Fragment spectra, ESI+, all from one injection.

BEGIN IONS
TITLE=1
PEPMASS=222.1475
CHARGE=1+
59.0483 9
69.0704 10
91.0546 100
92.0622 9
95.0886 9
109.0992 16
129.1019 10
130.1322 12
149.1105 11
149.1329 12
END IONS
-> Ion formula C13H20NO2+; adduct and structure open. Confidence 0.94. tR 21.6 min.
Peak formulas, by exact mass: 59.0483 = C3H7O+ (C10H13NO lost); 69.0704 = C5H9+ (C8H11NO2 lost); 91.0546 = C7H7+ (C6H13NO2 lost); 149.1329 = C11H17+ (C2H3NO2 lost)

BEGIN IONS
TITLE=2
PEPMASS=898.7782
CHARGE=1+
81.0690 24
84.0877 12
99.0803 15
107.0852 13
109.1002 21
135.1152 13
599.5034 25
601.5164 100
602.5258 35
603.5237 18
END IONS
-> Level 3: TG 54:5 | C57H100O6 | [M+NH4]+. Only the total of carbons and double bonds is known. tR 21.1 min.
Peak formulas, by exact mass: 81.0690 = C6H9+; 99.0803 = C6H11O+; 107.0852 = C8H11+; 109.1002 = C8H13+; 599.5034 = C39H67O4+; 601.5164 = C39H69O4+; 602.5258 = C39H70O4+•

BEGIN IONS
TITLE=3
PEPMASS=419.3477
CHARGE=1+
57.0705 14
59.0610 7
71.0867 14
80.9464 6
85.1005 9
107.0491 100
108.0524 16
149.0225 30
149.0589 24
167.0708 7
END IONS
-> Ion C27H47O3+, likely [M+H]+ of C27H46O3; structure open. Confidence 0.95. tR 23.1 min.
Chance of each structure for C27H46O3 [M+H]+: octadecyl 3-(4-hydroxyphenyl)propanoate, CCCCCCCCCCCCCCCCCCOC(=O)CCc1ccc(O)cc1, p=0.34; 3-(4-octadecoxyphenyl)propanoic acid, CCCCCCCCCCCCCCCCCCOc1ccc(CCC(=O)O)cc1, p=0.04; none of these, p=0.62
Peak formulas, by exact mass: 57.0705 = C4H9+; 85.1005 = C6H13+; 107.0491 = C7H7O+; 149.0589 = C9H9O2+; 167.0708 = C9H11O3+

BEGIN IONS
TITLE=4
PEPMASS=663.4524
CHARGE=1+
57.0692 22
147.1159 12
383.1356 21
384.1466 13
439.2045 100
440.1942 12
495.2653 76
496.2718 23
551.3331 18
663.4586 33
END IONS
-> Best ion formula, uncertain: C42H64O4P+. Confidence 0.83. tR 22.7 min.
Chance of each structure for C42H63O4P [M+H]+: Tris(2,4-di-tert-butylphenyl)phosphate, CC(C)(C)c1ccc(OP(=O)(Oc2ccc(C(C)(C)C)cc2C(C)(C)C)Oc2ccc(C(C)(C)C)cc2C(C)(C)C)c(C(C)(C)C)c1, p=0.20; tris(2,6-ditert-butylphenyl) phosphate, CC(C)(C)c1cccc(C(C)(C)C)c1OP(=O)(Oc1c(C(C)(C)C)cccc1C(C)(C)C)Oc1c(C(C)(C)C)cccc1C(C)(C)C, p=0.07; none of these, p=0.73
Peak formulas, by exact mass: 57.0692 = C4H9+; 147.1159 = C11H15+; 384.1466 = C22H25O4P+•; 439.2045 = C26H32O4P+; 495.2653 = C30H40O4P+ (C12H24 lost); 496.2718 = C30H41O4P+•; 663.4586 = precursor

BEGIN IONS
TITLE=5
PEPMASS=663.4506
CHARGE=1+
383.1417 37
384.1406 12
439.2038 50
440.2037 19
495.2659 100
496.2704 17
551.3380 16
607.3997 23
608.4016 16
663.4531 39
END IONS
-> Ion C42H64O4P+, likely [M+H]+ of C42H63O4P; structure open. Confidence 0.96. tR 23.4 min.
Chance of each structure for C42H63O4P [M+H]+: Tris(2,4-di-tert-butylphenyl)phosphate, CC(C)(C)c1ccc(OP(=O)(Oc2ccc(C(C)(C)C)cc2C(C)(C)C)Oc2ccc(C(C)(C)C)cc2C(C)(C)C)c(C(C)(C)C)c1, p=0.42; none of these, p=0.58
Peak formulas, by exact mass: 383.1417 = C22H24O4P+; 439.2038 = C26H32O4P+; 495.2659 = C30H40O4P+ (C12H24 lost); 663.4531 = precursor

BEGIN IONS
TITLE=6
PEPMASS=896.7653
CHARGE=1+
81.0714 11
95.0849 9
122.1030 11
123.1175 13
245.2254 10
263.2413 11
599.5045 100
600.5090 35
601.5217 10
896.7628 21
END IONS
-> [M+NH4]+ of TG 54:6, C57H98O6 (rule-based lipid annotation). Only the total of carbons and double bonds is known. tR 20.8 min.
Peak formulas, by exact mass: 95.0849 = C7H11+; 123.1175 = C9H15+; 245.2254 = C18H29+; 599.5045 = C39H67O4+; 896.7628 = precursor

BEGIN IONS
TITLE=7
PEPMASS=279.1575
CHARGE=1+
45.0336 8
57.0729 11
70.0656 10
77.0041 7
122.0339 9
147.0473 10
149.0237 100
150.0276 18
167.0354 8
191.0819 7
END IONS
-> Ion C16H23O4+, likely [M+H]+ of C16H22O4; structure open. Confidence 0.92. tR 22.8 min.
Chance of each structure for C16H22O4 [M+H]+: Octyl hydrogen phthalate, CCCCCCCCOC(=O)c1ccccc1C(=O)O, p=0.10; Diisobutyl phthalate, CC(C)COC(=O)c1ccccc1C(=O)OCC(C)C, p=0.08; Dibutyl phthalate, CCCCOC(=O)c1ccccc1C(=O)OCCCC, p=0.05; none of these, p=0.77
Peak formulas, by exact mass: 45.0336 = C2H5O+; 149.0237 = C8H5O3+ (C8H18O lost)

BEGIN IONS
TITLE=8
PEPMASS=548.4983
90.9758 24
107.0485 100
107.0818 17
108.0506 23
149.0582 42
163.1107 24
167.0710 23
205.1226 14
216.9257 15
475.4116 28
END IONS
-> Not annotated. tR 21.9 min.

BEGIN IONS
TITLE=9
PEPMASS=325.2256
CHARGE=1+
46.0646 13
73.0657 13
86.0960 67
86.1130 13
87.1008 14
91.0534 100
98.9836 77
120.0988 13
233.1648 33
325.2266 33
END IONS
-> Ion formula C21H29N2O+; adduct and structure open. Confidence 1.00. tR 21.8 min.
Peak formulas, by exact mass: 46.0646 = C2H8N+; 86.0960 = C5H12N+; 91.0534 = C7H7+; 233.1648 = C14H21N2O+ (C7H8 lost); 325.2266 = precursor

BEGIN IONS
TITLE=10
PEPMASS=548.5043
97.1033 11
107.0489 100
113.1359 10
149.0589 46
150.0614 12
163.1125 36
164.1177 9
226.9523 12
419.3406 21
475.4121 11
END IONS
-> No annotation. tR 19.7 min.

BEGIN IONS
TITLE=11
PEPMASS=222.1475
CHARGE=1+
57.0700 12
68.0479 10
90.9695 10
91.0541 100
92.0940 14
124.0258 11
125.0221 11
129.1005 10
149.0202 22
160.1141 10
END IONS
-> Ion formula C13H20NO2+; adduct and structure open. Confidence 0.97. tR 21.9 min.
Peak formulas, by exact mass: 57.0700 = C4H9+ (C9H11NO2 lost); 91.0541 = C7H7+ (C6H13NO2 lost)

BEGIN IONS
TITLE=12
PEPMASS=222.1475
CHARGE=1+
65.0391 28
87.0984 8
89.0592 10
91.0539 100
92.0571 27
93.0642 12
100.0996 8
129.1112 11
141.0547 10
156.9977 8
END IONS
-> Ion formula C13H20NO2+; adduct and structure open. Confidence 0.96. tR 20.1 min.
Peak formulas, by exact mass: 65.0391 = C5H5+ (C8H15NO2 lost); 91.0539 = C7H7+ (C6H13NO2 lost)

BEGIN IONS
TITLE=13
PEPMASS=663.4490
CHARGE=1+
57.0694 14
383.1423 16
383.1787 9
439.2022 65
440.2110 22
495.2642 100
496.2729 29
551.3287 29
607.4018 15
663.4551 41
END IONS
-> Level 3: C42H63O4P | [M+H]+ | Tris(2,4-di-tert-butylphenyl)phosphate or isomer | CC(C)(C)c1ccc(OP(=O)(Oc2ccc(C(C)(C)C)cc2C(C)(C)C)Oc2ccc(C(C)(C)C)cc2C(C)(C)C)c(C(C)(C)C)c1. tR 22.7 min.
Peak formulas, by exact mass: 439.2022 = C26H32O4P+; 440.2110 = C26H33O4P+•; 495.2642 = C30H40O4P+ (C12H24 lost); 496.2729 = C30H41O4P+•; 551.3287 = C34H48O4P+ (C8H16 lost); 663.4551 = precursor

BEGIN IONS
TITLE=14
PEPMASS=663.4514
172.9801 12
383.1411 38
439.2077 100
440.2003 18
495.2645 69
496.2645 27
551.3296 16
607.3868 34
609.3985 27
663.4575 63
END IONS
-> Unassigned. tR 20.3 min.

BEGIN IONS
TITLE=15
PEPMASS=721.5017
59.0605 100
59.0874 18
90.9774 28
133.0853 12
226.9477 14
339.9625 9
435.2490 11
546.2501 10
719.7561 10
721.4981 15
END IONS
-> Unassigned. tR 21.7 min.

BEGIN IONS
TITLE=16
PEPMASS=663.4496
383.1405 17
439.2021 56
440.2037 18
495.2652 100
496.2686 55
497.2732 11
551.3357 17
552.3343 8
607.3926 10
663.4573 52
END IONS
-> No confident match or formula. tR 22.5 min.

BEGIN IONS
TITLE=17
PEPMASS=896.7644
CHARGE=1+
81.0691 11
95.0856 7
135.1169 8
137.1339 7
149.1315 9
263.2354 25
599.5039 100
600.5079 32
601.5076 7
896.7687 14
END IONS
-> [M+NH4]+ of TG 54:6, C57H98O6 (rule-based lipid annotation). Only the total of carbons and double bonds is known. tR 20.8 min.
Peak formulas, by exact mass: 81.0691 = C6H9+; 95.0856 = C7H11+; 135.1169 = C10H15+; 149.1315 = C11H17+; 263.2354 = C18H31O+; 599.5039 = C39H67O4+; 896.7687 = precursor

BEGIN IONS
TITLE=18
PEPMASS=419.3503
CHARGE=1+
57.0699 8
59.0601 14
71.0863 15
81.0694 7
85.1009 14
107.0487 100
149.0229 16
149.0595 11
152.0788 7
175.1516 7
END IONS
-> Ion C27H47O3+, likely [M+H]+ of C27H46O3; structure open. Confidence 0.96. tR 20.5 min.
Chance of each structure for C27H46O3 [M+H]+: octadecyl 3-(4-hydroxyphenyl)propanoate, CCCCCCCCCCCCCCCCCCOC(=O)CCc1ccc(O)cc1, p=0.34; 3-(4-octadecoxyphenyl)propanoic acid, CCCCCCCCCCCCCCCCCCOc1ccc(CCC(=O)O)cc1, p=0.04; none of these, p=0.62
Peak formulas, by exact mass: 57.0699 = C4H9+; 71.0863 = C5H11+; 81.0694 = C6H9+; 85.1009 = C6H13+; 107.0487 = C7H7O+; 149.0595 = C9H9O2+

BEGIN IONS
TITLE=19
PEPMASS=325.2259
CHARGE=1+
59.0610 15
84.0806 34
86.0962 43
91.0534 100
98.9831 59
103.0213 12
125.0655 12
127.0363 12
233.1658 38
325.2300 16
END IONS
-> Ion formula C21H29N2O+; adduct and structure open. Confidence 0.99. tR 19.6 min.
Peak formulas, by exact mass: 59.0610 = C2H7N2+; 84.0806 = C5H10N+; 86.0962 = C5H12N+; 91.0534 = C7H7+; 325.2300 = precursor

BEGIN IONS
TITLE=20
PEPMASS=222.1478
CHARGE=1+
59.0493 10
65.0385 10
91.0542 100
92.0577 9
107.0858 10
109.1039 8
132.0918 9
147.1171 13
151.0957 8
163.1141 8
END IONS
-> Ion formula C13H20NO2+; adduct and structure open. Confidence 0.96. tR 21.7 min.
Peak formulas, by exact mass: 59.0493 = C3H7O+ (C10H13NO lost); 65.0385 = C5H5+ (C8H15NO2 lost); 91.0542 = C7H7+ (C6H13NO2 lost); 107.0858 = C8H11+ (C5H9NO2 lost); 147.1171 = C11H15+ (C2H5NO2 lost)

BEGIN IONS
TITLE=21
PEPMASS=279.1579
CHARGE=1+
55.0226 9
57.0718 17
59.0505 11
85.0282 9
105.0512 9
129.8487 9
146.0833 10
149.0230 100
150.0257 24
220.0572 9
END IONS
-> Ion C16H23O4+, likely [M+H]+ of C16H22O4; structure open. Class: Benzene and substituted derivatives. Confidence 0.90. tR 22.6 min.
Chance of each structure for C16H22O4 [M+H]+: Diisobutyl phthalate, CC(C)COC(=O)c1ccccc1C(=O)OCC(C)C, p=0.11; MEHP, CCCCC(CC)COC(=O)c1ccccc1C(=O)O, p=0.04; Dibutyl phthalate, CCCCOC(=O)c1ccccc1C(=O)OCCCC, p=0.04; none of these, p=0.81
Peak formulas, by exact mass: 85.0282 = C4H5O2+ (C12H18O2 lost); 149.0230 = C8H5O3+ (C8H18O lost)

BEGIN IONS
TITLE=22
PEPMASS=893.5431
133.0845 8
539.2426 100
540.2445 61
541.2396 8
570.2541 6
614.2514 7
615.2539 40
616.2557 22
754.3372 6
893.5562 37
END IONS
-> Unassigned. tR 19.6 min.

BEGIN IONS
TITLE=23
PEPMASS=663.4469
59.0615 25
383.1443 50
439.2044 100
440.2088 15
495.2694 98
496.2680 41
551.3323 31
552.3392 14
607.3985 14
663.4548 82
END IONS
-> No confident match or formula. tR 23.3 min.

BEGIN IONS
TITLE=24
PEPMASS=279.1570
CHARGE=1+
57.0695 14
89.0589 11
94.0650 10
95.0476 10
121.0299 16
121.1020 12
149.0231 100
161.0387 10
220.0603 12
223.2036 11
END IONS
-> Ion C16H23O4+, likely [M+H]+ of C16H22O4; structure open. Confidence 0.92. tR 19.8 min.
Chance of each structure for C16H22O4 [M+H]+: Dibutyl phthalate, CCCCOC(=O)c1ccccc1C(=O)OCCCC, p=0.29; Diisobutyl phthalate, CC(C)COC(=O)c1ccccc1C(=O)OCC(C)C, p=0.09; Butyl isobutyl phthalate, CCCCOC(=O)c1ccccc1C(=O)OCC(C)C, p=0.04; Octyl hydrogen phthalate, CCCCCCCCOC(=O)c1ccccc1C(=O)O, p=0.04; none of these, p=0.54
Peak formulas, by exact mass: 57.0695 = C4H9+; 149.0231 = C8H5O3+ (C8H18O lost)

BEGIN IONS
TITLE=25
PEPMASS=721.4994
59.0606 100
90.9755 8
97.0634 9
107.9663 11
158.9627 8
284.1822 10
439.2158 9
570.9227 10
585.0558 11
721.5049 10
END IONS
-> Unknown. tR 23.2 min.

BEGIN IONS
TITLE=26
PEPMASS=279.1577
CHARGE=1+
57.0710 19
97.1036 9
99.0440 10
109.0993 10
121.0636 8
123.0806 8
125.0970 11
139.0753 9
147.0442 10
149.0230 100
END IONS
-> Ion C16H23O4+, likely [M+H]+ of C16H22O4; structure open. Class: Benzene and substituted derivatives. Confidence 0.93. tR 21.7 min.
Chance of each structure for C16H22O4 [M+H]+: Dibutyl phthalate, CCCCOC(=O)c1ccccc1C(=O)OCCCC, p=0.18; Octyl hydrogen phthalate, CCCCCCCCOC(=O)c1ccccc1C(=O)O, p=0.06; Diisobutyl phthalate, CC(C)COC(=O)c1ccccc1C(=O)OCC(C)C, p=0.05; Butyl isobutyl phthalate, CCCCOC(=O)c1ccccc1C(=O)OCC(C)C, p=0.05; none of these, p=0.66
Peak formulas, by exact mass: 99.0440 = C5H7O2+ (C11H16O2 lost); 121.0636 = C8H9O+ (C8H14O3 lost); 123.0806 = C8H11O+ (C8H12O3 lost); 139.0753 = C8H11O2+ (C8H12O2 lost); 147.0442 = C9H7O2+ (C7H16O2 lost); 149.0230 = C8H5O3+ (C8H18O lost)

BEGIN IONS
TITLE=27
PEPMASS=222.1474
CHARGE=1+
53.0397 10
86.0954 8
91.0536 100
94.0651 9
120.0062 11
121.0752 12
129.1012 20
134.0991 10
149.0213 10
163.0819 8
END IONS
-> Ion formula C13H20NO2+; adduct and structure open. Confidence 0.96. tR 21.0 min.
Peak formulas, by exact mass: 86.0954 = C5H12N+ (C8H8O2 lost); 91.0536 = C7H7+ (C6H13NO2 lost); 94.0651 = C6H8N+ (C7H12O2 lost)

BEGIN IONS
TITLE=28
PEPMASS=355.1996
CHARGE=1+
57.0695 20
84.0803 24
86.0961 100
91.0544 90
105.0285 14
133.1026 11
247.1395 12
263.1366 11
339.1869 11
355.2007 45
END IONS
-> Ion formula C21H27N2O3+; adduct and structure open. Confidence 0.97. tR 22.4 min.
Peak formulas, by exact mass: 57.0695 = C4H9+; 84.0803 = C5H10N+; 86.0961 = C5H12N+; 91.0544 = C7H7+; 105.0285 = C2H5N2O3+; 355.2007 = precursor

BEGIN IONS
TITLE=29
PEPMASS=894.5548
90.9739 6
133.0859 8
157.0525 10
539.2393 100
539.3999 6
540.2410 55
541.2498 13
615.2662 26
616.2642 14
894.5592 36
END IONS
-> Not annotated. tR 19.5 min.

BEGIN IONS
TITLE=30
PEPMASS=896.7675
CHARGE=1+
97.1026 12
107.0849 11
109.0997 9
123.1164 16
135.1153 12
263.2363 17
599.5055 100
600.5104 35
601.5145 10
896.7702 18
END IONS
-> [M+NH4]+ of TG 54:6, C57H98O6 (rule-based lipid annotation). Only the total of carbons and double bonds is known. tR 20.8 min.
Peak formulas, by exact mass: 107.0849 = C8H11+; 123.1164 = C9H15+; 263.2363 = C18H31O+; 896.7702 = precursor

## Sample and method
Sample origin: Nepenthes x ventrata
Instrument: Bruker Daltonics maXis series
Preparation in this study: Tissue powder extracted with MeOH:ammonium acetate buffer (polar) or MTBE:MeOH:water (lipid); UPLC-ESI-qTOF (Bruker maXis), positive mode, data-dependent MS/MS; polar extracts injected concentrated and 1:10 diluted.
This injection: time: 0 h; treatment: untreated (no prey); material: pitcher tissue; method: diluted 1:10 injection, positive mode; extract: non-polar (MTBE)
Project: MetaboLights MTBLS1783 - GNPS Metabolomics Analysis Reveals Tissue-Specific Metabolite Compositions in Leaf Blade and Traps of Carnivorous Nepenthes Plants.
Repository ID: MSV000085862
